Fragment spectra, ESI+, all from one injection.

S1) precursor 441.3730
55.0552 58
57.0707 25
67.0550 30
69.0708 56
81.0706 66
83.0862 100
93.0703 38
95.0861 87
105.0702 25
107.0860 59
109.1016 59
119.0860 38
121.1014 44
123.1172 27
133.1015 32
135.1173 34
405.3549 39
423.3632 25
Precursor ion composition C30H49O2+; no structure assigned. CE 27.5.
Peak assignments: 55.0552 C4H7+; 57.0707 C4H9+; 67.0550 C5H7+; 69.0708 C5H9+; 81.0706 C6H9+; 83.0862 C6H11+; 93.0703 C7H9+; 95.0861 C7H11+; 105.0702 C8H9+; 107.0860 C8H11+; 109.1016 C8H13+; 119.0860 C9H11+; 121.1014 C9H13+; 123.1172 C9H15+; 133.1015 C10H13+; 135.1173 C10H15+; 423.3632 C30H47O+ loss of H2O

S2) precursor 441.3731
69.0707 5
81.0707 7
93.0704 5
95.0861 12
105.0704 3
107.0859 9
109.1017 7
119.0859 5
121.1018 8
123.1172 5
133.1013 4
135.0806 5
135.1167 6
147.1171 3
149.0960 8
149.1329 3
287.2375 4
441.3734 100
Ion C30H49O2+, likely [M+H]+ of C30H48O2; structure open. Class: Prenol lipids. CE 27.5.
Structure candidates for C30H48O2 [M+H]+, most likely first: allobetulone, CC1(C)CCC23CCC4(C)C(CCC5C6(C)CCC(=O)C(C)(C)C6CCC54C)C2C1OC3 (8%); Canophyllal, CC1C(=O)CCC2C1(C)CCC1C2(C)CCC2(C)C3CC(C)(C)CCC3(C=O)CCC12C (6%); none of these (86%)
Peak assignments: 69.0707 C5H9+; 81.0707 C6H9+; 93.0704 C7H9+; 95.0861 C7H11+; 105.0704 C8H9+; 107.0859 C8H11+; 109.1017 C8H13+; 119.0859 C9H11+; 121.1018 C9H13+; 123.1172 C9H15+; 133.1013 C10H13+; 135.0806 C9H11O+; 135.1167 C10H15+; 147.1171 C11H15+; 149.0960 C10H13O+; 149.1329 C11H17+; 287.2375 C20H31O+; 441.3734 C30H49O2+ precursor

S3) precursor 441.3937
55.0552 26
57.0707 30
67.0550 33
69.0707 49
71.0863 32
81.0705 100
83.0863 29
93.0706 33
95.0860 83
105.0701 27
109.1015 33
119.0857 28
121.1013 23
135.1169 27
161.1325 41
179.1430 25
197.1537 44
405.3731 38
Ion C27H53O4+, likely [M+H]+ of C27H52O4; structure open. Class: Fatty Acyls. CE 27.5.
Peak assignments: 55.0552 C4H7+; 57.0707 C4H9+; 67.0550 C5H7+; 69.0707 C5H9+; 71.0863 C5H11+; 81.0705 C6H9+; 83.0863 C6H11+; 93.0706 C7H9+; 95.0860 C7H11+; 105.0701 C8H9+; 109.1015 C8H13+; 119.0857 C9H11+; 121.1013 C9H13+; 135.1169 C10H15+; 161.1325 C12H17+; 179.1430 C12H19O+; 197.1537 C12H21O2+; 405.3731 C27H49O2+ loss of 2 H2O

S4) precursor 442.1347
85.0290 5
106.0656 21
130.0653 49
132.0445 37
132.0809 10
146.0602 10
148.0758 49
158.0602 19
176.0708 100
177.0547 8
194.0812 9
Tentative composition C19H24NO11+. CE 27.5.
Peak assignments: 85.0290 C4H5O2+; 106.0656 C7H8N+; 130.0653 C9H8N+; 132.0445 C8H6NO+; 132.0809 C9H10N+; 146.0602 C9H8NO+; 148.0758 C9H10NO+; 158.0602 C10H8NO+; 176.0708 C10H10NO2+; 177.0547 C10H9O3+; 194.0812 C10H12NO3+

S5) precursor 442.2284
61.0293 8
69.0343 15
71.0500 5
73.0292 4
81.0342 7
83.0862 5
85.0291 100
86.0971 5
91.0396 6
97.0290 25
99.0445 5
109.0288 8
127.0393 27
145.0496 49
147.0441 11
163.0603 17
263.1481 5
Ion C18H36NO11+, likely [M+NH4]+ of C18H32O11; structure open. Class: Fatty Acyls. CE 27.5.
Peak assignments: 61.0293 C2H5O2+; 69.0343 C4H5O+; 71.0500 C4H7O+; 73.0292 C3H5O2+; 81.0342 C5H5O+; 83.0862 C6H11+; 85.0291 C4H5O2+; 91.0396 C3H7O3+; 97.0290 C5H5O2+; 99.0445 C5H7O2+; 109.0288 C6H5O2+; 127.0393 C6H7O3+; 145.0496 C6H9O4+; 147.0441 C9H7O2+; 163.0603 C6H11O5+

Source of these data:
Organism listed for the study: Solidago canadensis
Instrument: Q Exactive
Dataset: Reference metabolome of Solidago canadensis, several tissues, redundant spectra removed
